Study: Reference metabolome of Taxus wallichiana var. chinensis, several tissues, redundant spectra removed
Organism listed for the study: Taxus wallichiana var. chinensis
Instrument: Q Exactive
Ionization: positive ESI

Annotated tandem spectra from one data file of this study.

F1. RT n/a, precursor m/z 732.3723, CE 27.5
{"msms": {"107.050": [100, "C7H7O+"], "194.118": [73, "C11H16NO2+"], "596.300": [68, "C37H42NO6+ (C5H12O4 lost)"], "614.310": [55, "C37H44NO7+ (C5H10O3 lost)"], "134.096": [51, "C9H12N+"], "105.034": [48, "C7H5O+"], "150.091": [43, "C9H12NO+"], "221.132": [28, "C17H17+"], "149.060": [21, "C9H9O2+"], "211.148": [16, "C16H19+"], "206.109": [14, "C16H14+•"], "672.354": [13, "C40H50NO8+ (C2H4O2 lost)"], "474.265": [12, "C30H36NO4+"], "183.117": [11, "C14H15+"], "169.101": [9, "C13H13+"], "179.086": [8, "C14H11+"], "193.101": [8, "C15H13+"], "181.101": [8, "C14H13+"], "79.055": [7, "C6H7+"], "91.055": [7, "C7H7+"], "105.070": [7, "C8H9+"], "192.094": 7, "143.085": [6, "C11H11+"], "72.045": [6, "C3H6NO+"], "131.086": [5, "C10H11+"], "93.070": 3, "191.086": 3, "155.085": 3}}
Result: Ion C42H54NO10+, likely [M+H]+ of C42H53NO10; structure open. Likely class: Prenol lipids. Confidence 0.93.

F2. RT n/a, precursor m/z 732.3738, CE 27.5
{"msms": {"107.049": [100, "C7H7O+"], "194.118": [61, "C11H16NO2+"], "732.374": [43, "precursor"], "149.060": [19, "C9H9O2+"], "134.096": [14, "C9H12N+"], "534.284": [14, "C32H40NO6+ (C10H14O4 lost)"], "221.133": [10, "C17H17+"], "79.055": [8, "C6H7+"], "492.273": 7, "105.070": [6, "C8H9+"], "169.101": [6, "C13H13+"], "474.263": [6, "C30H36NO4+"], "656.322": [6, "C39H46NO8+ (C3H8O2 lost)"], "211.148": [5, "C16H19+"], "239.143": [5, "C17H19O+"], "297.185": [5, "C20H25O2+"], "185.133": [4, "C14H17+"], "195.117": [4, "C15H15+"], "206.109": 4, "279.174": 4, "105.034": 4, "209.132": 4, "614.310": 4, "155.085": 3, "181.100": 3}}
Result: Ion C42H54NO10+, likely [M+H]+ of C42H53NO10; structure open. Likely class: Prenol lipids. Confidence 0.96.

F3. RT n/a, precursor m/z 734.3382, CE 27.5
{"msms": {"105.034": [100, "C7H5O+"], "313.180": [81, "C20H25O3+"], "295.169": [47, "C20H23O2+"], "355.191": [39, "C22H27O4+"], "241.159": [28, "C17H21O+"], "267.174": [23, "C19H23O+"], "81.034": [22, "C5H5O+"], "373.201": [21, "C22H29O5+"], "211.112": [19, "C15H15O+"], "435.216": [18, "C27H31O5+"], "199.112": [16, "C14H15O+"], "277.159": [15, "C20H21O+"], "225.128": [14, "C16H17O+"], "269.155": [13, "C18H21O2+"], "197.096": [11, "C14H13O+"], "95.050": [11, "C6H7O+"], "223.149": [11, "C17H19+"], "495.238": [11, "C29H35O7+"], "185.096": [10, "C13H13O+"], "207.117": [10, "C16H15+"], "249.162": 10, "171.116": [9, "C13H15+"], "183.117": [9, "C14H15+"], "331.190": [9, "C20H27O4+"], "415.213": [8, "C24H31O6+"], "337.180": [8, "C22H25O3+"], "193.101": [8, "C15H13+"], "157.101": [7, "C12H13+"]}}
Result: Ion C37H52NO14+, likely [M+NH4]+ of C37H48O14; structure open. Confidence 0.96.

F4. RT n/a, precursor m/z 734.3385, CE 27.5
{"msms": {"295.169": [100, "C20H23O2+"], "105.034": [98, "C7H5O+"], "355.191": [85, "C22H27O4+"], "313.180": [62, "C20H25O3+"], "277.159": [45, "C20H21O+"], "267.174": [37, "C19H23O+"], "159.081": [36, "C11H11O+"], "211.112": [30, "C15H15O+"], "207.117": [24, "C16H15+"], "197.096": [24, "C14H13O+"], "249.164": [22, "C19H21+"], "169.101": [21, "C13H13+"], "253.159": [21, "C18H21O+"], "183.117": [20, "C14H15+"], "415.212": [20, "C24H31O6+"], "81.034": [19, "C5H5O+"], "235.148": [18, "C18H19+"], "251.143": [18, "C18H19O+"], "269.153": [18, "C18H21O2+"], "209.133": [18, "C16H17+"], "223.148": [18, "C17H19+"], "397.200": 18, "181.101": [18, "C14H13+"], "225.127": [17, "C16H17O+"], "337.181": [17, "C22H25O3+"], "185.096": [16, "C13H13O+"], "105.070": [16, "C8H9+"], "262.136": [16, "C19H18O+•"]}}
Result: Ion C37H52NO14+, likely [M+NH4]+ of C37H48O14; structure open. Confidence 0.96.

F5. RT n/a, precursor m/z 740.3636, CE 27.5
{"msms": {"180.102": [100, "C10H14NO2+"], "107.050": [90, "C7H7O+"], "261.164": [30, "C20H21+"], "120.081": [28, "C8H10N+"], "149.059": [19, "C9H9O2+"], "246.141": [17, "C19H18+•"], "279.174": [13, "C20H23O+"], "231.117": [12, "C18H15+"], "680.345": [11, "C38H50NO10+ (C2H4O2 lost)"], "105.070": [9, "C8H9+"], "79.055": [9, "C6H7+"], "219.117": [8, "C17H15+"], "74.061": [7, "C3H8NO+"], "578.311": [7, "C34H44NO7+ (C6H10O5 lost)"], "195.117": [7, "C15H15+"], "222.112": [7, "C12H16NO3+"], "638.333": [6, "C36H48NO9+ (C4H6O3 lost)"], "251.179": [6, "C19H23+"], "209.132": [6, "C16H17+"], "221.132": [6, "C17H17+"], "207.117": [5, "C16H15+"], "620.322": [5, "C36H46NO8+ (C4H8O4 lost)"], "181.101": [5, "C14H13+"], "143.086": [5, "C11H11+"], "220.124": 4}}
Result: Ion C40H54NO12+, likely [M+H]+ of C40H53NO12; structure open. Likely class: Prenol lipids. Confidence 0.96.

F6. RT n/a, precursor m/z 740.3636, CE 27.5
{"msms": {"107.049": [100, "C7H7O+"], "180.102": [97, "C10H14NO2+"], "261.164": [35, "C20H21+"], "120.081": [30, "C8H10N+"], "149.059": [19, "C9H9O2+"], "246.140": [18, "C19H18+•"], "231.117": [17, "C18H15+"], "279.174": [14, "C20H23O+"], "105.070": [14, "C8H9+"], "680.341": 12, "79.055": [11, "C6H7+"], "638.328": 10, "74.061": [8, "C3H8NO+"], "222.112": [8, "C12H16NO3+"], "219.117": [8, "C17H15+"], "195.117": [7, "C15H15+"], "209.133": [7, "C16H17+"], "194.117": [7, "C11H16NO2+"], "321.183": 7, "107.086": [5, "C8H11+"], "119.086": [5, "C9H11+"], "133.101": [5, "C10H13+"], "339.195": [5, "C22H27O3+"], "143.086": [5, "C11H11+"], "206.109": 5, "207.117": [5, "C16H15+"], "221.132": [5, "C17H17+"], "181.102": [5, "C14H13+"]}}
Result: Ion C40H54NO12+, likely [M+H]+ of C40H53NO12; structure open. Likely class: Prenol lipids. Confidence 0.96.

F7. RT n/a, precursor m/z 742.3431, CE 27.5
{"msms": {"226.107": [100, "C11H16NO4+"], "91.055": [86, "C7H7+"], "62.061": [77, "C2H8NO+"], "682.321": [34, "C37H48NO11+ (C2H4O2 lost)"], "267.174": [24, "C19H23O+"], "135.081": [21, "C9H11O+"], "119.050": [20, "C8H7O+"], "208.097": [17, "C11H14NO3+"], "249.163": [15, "C19H21+"], "183.117": [15, "C14H15+"], "105.070": [15, "C8H9+"], "134.097": [14, "C9H12N+"], "742.343": [13, "precursor"], "164.107": [13, "C10H14NO+"], "133.101": [11, "C10H13+"], "121.101": [10, "C9H13+"], "207.117": [10, "C16H15+"], "107.086": [9, "C8H11+"], "157.101": [9, "C12H13+"], "119.086": [8, "C9H11+"], "295.170": [7, "C20H23O2+"], "285.184": 7, "131.086": [7, "C10H11+"], "143.086": [7, "C11H11+"], "197.133": [7, "C15H17+"], "234.140": 6, "145.101": [6, "C11H13+"], "93.070": [6, "C7H9+"]}}
Result: Ion C39H52NO13+, likely [M+H]+ of C39H51NO13; structure open. Confidence 0.94.

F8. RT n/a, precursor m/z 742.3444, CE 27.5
{"msms": {"226.107": [100, "C11H16NO4+"], "91.055": [94, "C7H7+"], "62.061": [91, "C2H8NO+"], "107.049": [36, "C7H7O+"], "682.313": 35, "267.174": [31, "C19H23O+"], "135.081": [28, "C9H11O+"], "183.117": [28, "C14H15+"], "194.118": [25, "C11H16NO2+"], "249.163": [24, "C19H21+"], "119.049": [23, "C8H7O+"], "134.097": [22, "C9H12N+"], "208.097": [22, "C11H14NO3+"], "133.101": [22, "C10H13+"], "536.290": 20, "105.070": [20, "C8H9+"], "119.086": [18, "C9H11+"], "742.341": [18, "precursor"], "207.116": [17, "C16H15+"], "624.340": 16, "164.107": [15, "C10H14NO+"], "121.102": [13, "C9H13+"], "117.070": [12, "C9H9+"], "476.266": [12, "C26H38NO7+"], "211.147": 8, "535.284": [8, "C36H39O4+"], "93.070": [7, "C7H9+"], "145.101": [7, "C11H13+"]}}
Result: Ion C39H52NO13+, likely [M+H]+ of C39H51NO13; structure open. Confidence 0.93.

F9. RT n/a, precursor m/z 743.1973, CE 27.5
{"msms": {"581.144": [100, "C33H25O10+ (C6H10O5 lost)"], "743.196": [25, "precursor"], "135.044": [15, "C8H7O2+"], "549.118": [6, "C32H21O9+ (C7H14O6 lost)"], "85.029": 4}}
Result: Ion C39H35O15+, likely [M+H]+ of C39H34O15; structure open. Confidence 0.99.

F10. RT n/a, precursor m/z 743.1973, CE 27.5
{"msms": {"581.144": [100, "C33H25O10+ (C6H10O5 lost)"], "135.044": [19, "C8H7O2+"], "743.196": [16, "precursor"], "549.116": 8, "85.029": 4, "415.117": 4}}
Result: Ion C39H35O15+, likely [M+H]+ of C39H34O15; structure open. Confidence 0.99.

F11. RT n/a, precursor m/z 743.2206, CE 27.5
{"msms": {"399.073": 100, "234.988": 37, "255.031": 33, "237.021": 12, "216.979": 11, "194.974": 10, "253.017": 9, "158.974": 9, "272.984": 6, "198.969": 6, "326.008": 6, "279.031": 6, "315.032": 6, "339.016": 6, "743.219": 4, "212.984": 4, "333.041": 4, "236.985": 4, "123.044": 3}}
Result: Unassigned.

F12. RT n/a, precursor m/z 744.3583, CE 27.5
{"msms": {"744.358": [100, "precursor"], "131.049": [93, "C9H7O+"], "107.050": [73, "C7H7O+"], "194.118": [56, "C11H16NO2+"], "684.338": [53, "C37H50NO11+ (C2H4O2 lost)"], "210.113": [45, "C11H16NO3+"], "91.055": [43, "C7H7+"], "106.065": [29, "C7H8N+"], "279.174": [25, "C20H23O+"], "195.117": [22, "C15H15+"], "211.148": [19, "C16H19+"], "149.059": [18, "C9H9O2+"], "261.164": [18, "C20H21+"], "134.097": [18, "C9H12N+"], "169.101": [18, "C13H13+"], "143.085": [17, "C11H11+"], "79.055": [16, "C6H7+"], "105.070": [16, "C8H9+"], "209.132": [15, "C16H17+"], "131.086": [14, "C10H11+"], "103.055": [14, "C8H7+"], "183.117": [12, "C14H15+"], "181.101": [12, "C14H13+"], "207.117": [12, "C16H15+"], "221.133": [12, "C17H17+"], "119.085": [12, "C9H11+"], "145.101": [12, "C11H13+"], "237.128": [12, "C17H17O+"]}}
Result: Ion C39H54NO13+, likely [M+H]+ of C39H53NO13; structure open. Confidence 0.95.

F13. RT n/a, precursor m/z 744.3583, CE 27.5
{"msms": {"744.358": [100, "precursor"], "131.049": [93, "C9H7O+"], "107.050": [73, "C7H7O+"], "194.118": [56, "C11H16NO2+"], "684.338": [53, "C37H50NO11+ (C2H4O2 lost)"], "210.113": [45, "C11H16NO3+"], "91.055": [43, "C7H7+"], "106.065": [29, "C7H8N+"], "279.174": [25, "C20H23O+"], "195.117": [22, "C15H15+"], "211.148": [19, "C16H19+"], "149.059": [18, "C9H9O2+"], "261.164": [18, "C20H21+"], "134.097": [18, "C9H12N+"], "169.101": [18, "C13H13+"], "143.085": [17, "C11H11+"], "79.055": [16, "C6H7+"], "105.070": [16, "C8H9+"], "209.132": [15, "C16H17+"], "131.086": [14, "C10H11+"], "103.055": [14, "C8H7+"], "183.117": [12, "C14H15+"], "181.101": [12, "C14H13+"], "207.117": [12, "C16H15+"], "221.133": [12, "C17H17+"], "119.085": [12, "C9H11+"], "145.101": [12, "C11H13+"], "237.128": [12, "C17H17O+"]}}
Result: Ion C39H54NO13+, likely [M+H]+ of C39H53NO13; structure open. Confidence 0.95.

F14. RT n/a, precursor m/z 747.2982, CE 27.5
{"msms": {"627.256": [100, "C35H40NaO9+ (C4H8O4 lost)"], "131.049": [55, "C9H7O+"], "567.235": [39, "C33H36NaO7+ (C6H12O6 lost)"], "687.277": [35, "C37H44NaO11+ (C2H4O2 lost)"], "525.224": [33, "C31H34NaO6+"], "747.297": [14, "precursor"], "507.214": [13, "C31H32NaO5+"], "585.246": [13, "C33H38NaO8+ (C6H10O5 lost)"], "103.055": [11, "C8H7+"], "197.133": [10, "C15H17+"], "143.086": [9, "C11H11+"], "277.158": [8, "C20H21O+"], "119.086": [8, "C9H11+"], "183.117": [7, "C14H15+"], "234.140": 6, "169.101": [6, "C13H13+"], "193.102": [4, "C15H13+"], "182.109": 4, "377.172": 4, "207.117": 4, "359.161": 4, "91.055": 4, "244.125": 4, "295.169": 4, "465.204": 4}}
Result: Ion C39H48NaO13+, likely [M+Na]+ of C39H48O13; structure open. Likely class: Prenol lipids. Confidence 0.99.

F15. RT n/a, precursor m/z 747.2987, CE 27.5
{"msms": {"687.278": [100, "C37H44NaO11+ (C2H4O2 lost)"], "131.049": [89, "C9H7O+"], "627.257": [79, "C35H40NaO9+ (C4H8O4 lost)"], "747.296": [50, "precursor"], "567.235": [44, "C33H36NaO7+ (C6H12O6 lost)"], "585.246": [41, "C33H38NaO8+ (C6H10O5 lost)"], "525.224": [18, "C31H34NaO6+"], "419.182": 14, "277.158": [14, "C20H21O+"], "103.054": [13, "C8H7+"], "295.169": [13, "C20H23O2+"], "359.163": [13, "C22H24NaO3+"], "193.101": [12, "C15H13+"], "119.086": [12, "C9H11+"], "197.132": [7, "C15H17+"], "507.210": 7, "181.101": [7, "C14H13+"], "207.117": [7, "C16H15+"], "169.101": [7, "C13H13+"], "105.070": [6, "C8H9+"], "645.266": [6, "C35H42NaO10+ (C4H6O3 lost)"], "143.085": [6, "C11H11+"], "377.174": 6, "317.149": 6, "195.117": [5, "C15H15+"], "244.127": 5, "183.116": 5, "192.094": 5}}
Result: Ion C39H48NaO13+, likely [M+Na]+ of C39H48O13; structure open. Likely class: Prenol lipids. Confidence 0.98.

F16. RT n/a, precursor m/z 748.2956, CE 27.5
{"msms": {"137.060": [100, "C8H9O2+"], "589.206": [27, "C33H33O10+ (C7H13NO3 lost)"], "695.248": [18, "C40H39O11+ (2 H2O + NH3 lost)"], "175.075": [16, "C11H11O2+"], "543.202": [14, "C32H31O8+"], "571.197": [11, "C33H31O9+ (C7H15NO4 lost)"], "233.081": [9, "C13H13O4+"], "187.075": [8, "C12H11O2+"], "180.102": [5, "C10H14NO2+"], "291.100": 5, "271.097": 3}}
Result: Ion C40H46NO13+, likely [M+NH4]+ of C40H42O13; structure open. Likely class: Furanoid lignans. Confidence 0.96.

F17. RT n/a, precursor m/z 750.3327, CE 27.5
{"msms": {"253.122": [100, "C17H17O2+"], "225.127": [77, "C16H17O+"], "207.117": [74, "C16H15+"], "235.112": [68, "C17H15O+"], "211.112": [67, "C15H15O+"], "105.034": [66, "C7H5O+"], "391.175": [59, "C21H27O7+"], "293.154": [46, "C20H21O2+"], "295.132": [45, "C19H19O3+"], "433.185": 41, "313.144": [39, "C19H21O4+"], "265.158": [39, "C19H21O+"], "275.143": [37, "C20H19O+"], "431.207": [32, "C24H31O7+"], "197.133": [31, "C15H17+"], "311.164": [26, "C20H23O3+"], "223.112": [25, "C16H15O+"], "183.117": [22, "C14H15+"], "353.175": [21, "C22H25O4+"], "415.175": [19, "C23H27O7+"], "209.096": [18, "C15H13O+"], "199.112": [18, "C14H15O+"], "271.133": [18, "C17H19O3+"], "195.117": [18, "C15H15+"], "210.104": [18, "C15H14O+•"], "355.153": 17, "192.093": [17, "C15H12+•"], "220.089": [17, "C16H12O+•"]}}
Result: Ion C37H52NO15+, likely [M+NH4]+ of C37H48O15; structure open. Confidence 0.92.

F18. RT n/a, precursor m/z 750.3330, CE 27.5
{"msms": {"253.122": [100, "C17H17O2+"], "223.111": [53, "C16H15O+"], "235.112": [49, "C17H15O+"], "313.142": 38, "293.154": [36, "C20H21O2+"], "225.127": [31, "C16H17O+"], "295.133": [31, "C19H19O3+"], "373.164": [30, "C21H25O6+"], "195.117": [27, "C15H15+"], "241.122": [24, "C16H17O2+"], "265.122": [23, "C18H17O2+"], "431.207": [23, "C24H31O7+"], "207.117": [22, "C16H15+"], "211.112": [22, "C15H15O+"], "353.175": [21, "C22H25O4+"], "220.088": [20, "C16H12O+•"], "105.034": [20, "C7H5O+"], "355.152": 20, "275.142": [18, "C20H19O+"], "311.165": [17, "C20H23O3+"], "415.175": [14, "C23H27O7+"], "192.093": [13, "C15H12+•"], "265.158": [13, "C19H21O+"], "197.096": [13, "C14H13O+"], "413.196": [13, "C24H29O6+"], "263.143": [12, "C19H19O+"], "251.142": [12, "C18H19O+"], "271.133": [11, "C17H19O3+"]}}
Result: Ion C37H52NO15+, likely [M+NH4]+ of C37H48O15; structure open. Confidence 0.93.

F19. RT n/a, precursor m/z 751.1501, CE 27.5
{"msms": {"599.103": [100, "C28H23O15+ (C8H8O3 lost)"], "123.044": [30, "C7H7O2+"], "139.039": [26, "C7H7O3+"], "415.066": [19, "C20H15O10+"], "325.034": [18, "C17H9O7+"], "473.071": [17, "C22H17O12+"], "581.091": 16, "397.055": [13, "C20H13O9+"], "583.105": 13, "285.040": [12, "C15H9O6+"], "733.138": [11, "C36H29O17+ (H2O lost)"], "715.130": [10, "C36H27O16+ (2 H2O lost)"], "297.039": [10, "C16H9O6+"], "339.050": [9, "C18H11O7+"], "269.044": [9, "C15H9O5+"], "299.056": [9, "C16H11O6+"], "355.045": [9, "C18H11O8+"], "323.018": 8, "335.054": 8, "327.050": [8, "C17H11O7+"], "311.055": [8, "C17H11O6+"], "281.044": [7, "C16H9O5+"], "343.044": [7, "C17H11O8+"], "309.039": [6, "C17H9O6+"], "124.039": 6, "323.056": [6, "C18H11O6+"], "267.028": 6, "369.059": 6}}
Result: Ion C36H31O18+, likely [M+H]+ of C36H30O18; structure open. Confidence 0.96.

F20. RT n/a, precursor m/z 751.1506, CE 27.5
{"msms": {"599.102": [100, "C28H23O15+ (C8H8O3 lost)"], "139.039": [36, "C7H7O3+"], "123.044": [24, "C7H7O2+"], "325.034": [23, "C17H9O7+"], "397.054": 19, "581.094": [9, "C28H21O14+ (C8H10O4 lost)"], "299.055": [8, "C16H11O6+"], "415.069": 8, "267.029": 8, "309.038": 8, "733.135": 7, "473.070": 7, "323.019": 6, "285.041": 6, "327.049": [6, "C17H11O7+"], "355.047": 6, "297.039": [6, "C16H9O6+"], "351.051": [5, "C19H11O7+"], "367.040": 5, "163.038": [5, "C9H7O3+"], "547.214": 5, "311.054": 5}}
Result: Ion C36H31O18+, likely [M+H]+ of C36H30O18; structure open. Confidence 0.93.

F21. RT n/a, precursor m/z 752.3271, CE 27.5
{"msms": {"105.034": [100, "C7H5O+"], "313.143": [65, "C19H21O4+"], "211.112": [64, "C15H15O+"], "227.107": [51, "C15H15O2+"], "199.112": [50, "C14H15O+"], "373.163": 29, "225.127": [25, "C16H17O+"], "265.158": 21, "253.123": [20, "C17H17O2+"], "197.096": [15, "C14H13O+"], "105.070": [14, "C8H9+"], "133.065": [14, "C9H9O+"], "181.101": [13, "C14H13+"], "209.096": [13, "C15H13O+"], "161.096": [12, "C11H13O+"], "311.164": [12, "C20H23O3+"], "223.112": [12, "C16H15O+"], "151.075": [12, "C9H11O2+"], "195.118": [11, "C15H15+"], "207.117": [10, "C16H15+"], "293.153": 10, "475.212": [10, "C29H31O6+"], "143.086": [9, "C11H11+"], "159.081": [9, "C11H11O+"], "271.133": [9, "C17H19O3+"], "121.065": [6, "C8H9O+"], "169.101": [6, "C13H13+"], "493.219": 6}}
Result: Ion C40H50NO13+, likely [M+NH4]+ of C40H46O13; structure open. Likely class: Prenol lipids. Confidence 0.99.

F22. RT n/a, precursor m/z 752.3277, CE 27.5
{"msms": {"105.034": [100, "C7H5O+"], "313.143": [20, "C19H21O4+"], "211.112": [16, "C15H15O+"], "199.112": [13, "C14H15O+"], "227.107": [12, "C15H15O2+"], "95.050": [9, "C6H7O+"], "225.127": [9, "C16H17O+"], "293.154": [8, "C20H21O2+"], "373.165": [8, "C21H25O6+"], "253.123": [7, "C17H17O2+"], "105.070": [7, "C8H9+"], "197.096": [5, "C14H13O+"], "265.159": [5, "C19H21O+"], "223.112": [5, "C16H15O+"], "181.101": [5, "C14H13+"], "151.075": [4, "C9H11O2+"], "195.117": [4, "C15H15+"], "597.250": 4, "311.165": 4, "133.065": 4, "415.187": 3, "193.102": 3, "207.116": 3, "209.096": 3}}
Result: Ion C40H50NO13+, likely [M+NH4]+ of C40H46O13; structure open. Likely class: Prenol lipids. Confidence 0.99.
